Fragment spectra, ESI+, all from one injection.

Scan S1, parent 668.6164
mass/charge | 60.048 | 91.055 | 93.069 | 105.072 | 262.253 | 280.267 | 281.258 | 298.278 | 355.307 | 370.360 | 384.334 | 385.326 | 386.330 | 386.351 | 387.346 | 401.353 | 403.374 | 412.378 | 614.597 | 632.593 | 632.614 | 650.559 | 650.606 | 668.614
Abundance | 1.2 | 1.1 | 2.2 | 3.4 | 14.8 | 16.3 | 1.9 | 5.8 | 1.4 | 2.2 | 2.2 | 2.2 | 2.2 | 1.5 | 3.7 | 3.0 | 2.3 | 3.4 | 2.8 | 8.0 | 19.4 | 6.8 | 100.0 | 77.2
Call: C41H82NO5+; most likely C41H81NO5 as [M+H]+. No structure assigned. Class: Sphingolipids. (p = 0.97). RT 12.6 min.
Annotated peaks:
  m/z 668.614 C41H82NO5+ precursor
  m/z 650.606 C41H80NO4+ loss of H2O
  m/z 632.593 C41H78NO3+ loss of 2 H2O
  m/z 262.253 C18H32N+

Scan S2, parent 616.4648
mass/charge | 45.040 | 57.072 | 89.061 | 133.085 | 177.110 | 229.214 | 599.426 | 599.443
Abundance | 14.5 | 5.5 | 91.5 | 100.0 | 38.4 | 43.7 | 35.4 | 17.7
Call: C30H66NO11+; most likely C30H62O11 as [M+NH4]+. No structure assigned. (p = 0.95). RT 14.0 min.
Candidates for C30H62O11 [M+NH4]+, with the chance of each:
  CCCCCCCCCCOCCOCCOCCOCCOCCOCCOCCOCCOCCOCCO: 46%
  CCCCCCCCCCC(O)COCCOCCOCCOCCOCCOCCOCCOCCOCCO: 5%
  something else: 49%
Annotated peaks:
  m/z 599.443 C30H63O11+ loss of NH3
  m/z 229.214 C14H29O2+
  m/z 177.110 C8H17O4+
  m/z 133.085 C6H13O3+
  m/z 89.061 C4H9O2+

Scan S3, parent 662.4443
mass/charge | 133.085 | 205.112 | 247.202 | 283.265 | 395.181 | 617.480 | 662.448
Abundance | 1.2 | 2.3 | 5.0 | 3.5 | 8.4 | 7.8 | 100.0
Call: Not annotated. RT 12.9 min.

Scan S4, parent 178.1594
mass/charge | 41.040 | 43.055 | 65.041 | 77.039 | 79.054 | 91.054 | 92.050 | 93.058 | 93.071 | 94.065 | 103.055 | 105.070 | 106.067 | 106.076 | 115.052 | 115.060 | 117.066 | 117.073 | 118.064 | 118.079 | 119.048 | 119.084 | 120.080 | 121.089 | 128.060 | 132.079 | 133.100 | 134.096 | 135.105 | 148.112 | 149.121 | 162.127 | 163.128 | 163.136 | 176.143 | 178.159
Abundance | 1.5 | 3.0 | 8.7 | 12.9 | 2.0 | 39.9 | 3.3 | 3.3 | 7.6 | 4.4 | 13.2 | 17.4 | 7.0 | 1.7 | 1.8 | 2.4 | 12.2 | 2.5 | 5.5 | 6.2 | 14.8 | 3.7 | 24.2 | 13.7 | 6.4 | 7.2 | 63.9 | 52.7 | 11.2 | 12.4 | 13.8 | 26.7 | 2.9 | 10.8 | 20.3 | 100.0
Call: C12H20N+; most likely C12H19N as [M+H]+. No structure assigned. (p = 0.97). RT 13.5 min.
Annotated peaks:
  m/z 178.159 C12H20N+ precursor
  m/z 162.127 C11H16N+ loss of CH4
  m/z 148.112 C10H14N+ loss of C2H6
  m/z 134.096 C9H12N+ loss of C3H8
  m/z 133.100 C10H13+ loss of C2H7N
  m/z 120.080 C8H10N+ loss of C4H10
  m/z 119.084 C9H11+ loss of C3H9N
  m/z 105.070 C8H9+ loss of C4H11N
  m/z 94.065 C6H8N+ loss of C6H12
  m/z 93.071 C7H9+ loss of C5H11N
  m/z 92.050 C6H6N+ loss of C6H14
  m/z 91.054 C7H7+ loss of C5H13N
  m/z 77.039 C6H5+
  m/z 43.055 C3H7+

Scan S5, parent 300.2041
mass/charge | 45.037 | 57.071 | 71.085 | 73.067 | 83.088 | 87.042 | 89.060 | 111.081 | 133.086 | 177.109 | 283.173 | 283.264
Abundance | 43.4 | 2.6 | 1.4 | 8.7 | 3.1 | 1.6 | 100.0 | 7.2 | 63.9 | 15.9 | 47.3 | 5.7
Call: Hexaethylene glycol, OCCOCCOCCOCCOCCOCCO or a close isomer (C12H26O7, [M+NH4]+). Class: Organooxygen compounds. (p = 0.91). RT 12.9 min.
Candidates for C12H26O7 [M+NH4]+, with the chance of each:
  Hexaethylene glycol, OCCOCCOCCOCCOCCOCCO: 46%
  something else: 54%
Annotated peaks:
  m/z 283.173 C12H27O7+ loss of NH3
  m/z 133.086 C6H13O3+
  m/z 111.081 C7H11O+
  m/z 89.060 C4H9O2+

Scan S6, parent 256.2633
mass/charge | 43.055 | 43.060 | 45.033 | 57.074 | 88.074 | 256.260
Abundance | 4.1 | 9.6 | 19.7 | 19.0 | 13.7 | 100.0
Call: C16H34NO+; most likely C16H33NO as [M+H]+. No structure assigned. (p = 0.92). RT 12.8 min.
Candidates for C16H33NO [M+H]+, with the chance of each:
  4-Dodecylmorpholine, CCCCCCCCCCCCN1CCOCC1: 29%
  something else: 71%
Annotated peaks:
  m/z 256.260 C16H34NO+ precursor
  m/z 88.074 C4H10NO+
  m/z 45.033 C2H5O+
  m/z 43.055 C3H7+

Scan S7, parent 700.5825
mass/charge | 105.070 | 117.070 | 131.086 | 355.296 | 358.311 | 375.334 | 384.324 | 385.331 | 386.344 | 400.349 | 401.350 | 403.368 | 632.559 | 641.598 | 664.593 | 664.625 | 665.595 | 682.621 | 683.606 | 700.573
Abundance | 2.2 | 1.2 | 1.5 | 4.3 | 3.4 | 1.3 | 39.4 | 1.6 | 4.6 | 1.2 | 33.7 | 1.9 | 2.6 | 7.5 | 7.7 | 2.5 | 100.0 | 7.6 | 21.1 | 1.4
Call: No confident match or formula. RT 12.0 min.

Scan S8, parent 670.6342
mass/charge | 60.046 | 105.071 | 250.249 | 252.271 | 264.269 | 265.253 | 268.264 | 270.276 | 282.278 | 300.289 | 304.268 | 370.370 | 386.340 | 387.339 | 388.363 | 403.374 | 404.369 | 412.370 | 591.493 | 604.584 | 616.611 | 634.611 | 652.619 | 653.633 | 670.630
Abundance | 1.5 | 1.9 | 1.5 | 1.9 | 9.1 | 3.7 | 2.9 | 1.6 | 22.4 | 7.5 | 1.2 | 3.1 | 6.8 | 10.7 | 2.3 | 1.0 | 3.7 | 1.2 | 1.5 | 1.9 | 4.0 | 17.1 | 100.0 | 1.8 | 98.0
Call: C41H84NO5+; most likely C41H83NO5 as [M+H]+. No structure assigned. (p = 0.96). RT 13.0 min.
Annotated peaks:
  m/z 670.630 C41H84NO5+ precursor
  m/z 652.619 C41H82NO4+ loss of H2O
  m/z 634.611 C41H80NO3+ loss of 2 H2O
  m/z 300.289 C18H38NO2+
  m/z 282.278 C18H36NO+
  m/z 264.269 C18H34N+

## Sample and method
Source given for the study: unidentified soil organisms
Mass spectrometer: TripleTOF 5600
Material: soil
Method: positive mode, TripleTOF 5600
Project: Nitrogen deposition soil samples
Keywords: untargeted soil metabolomics
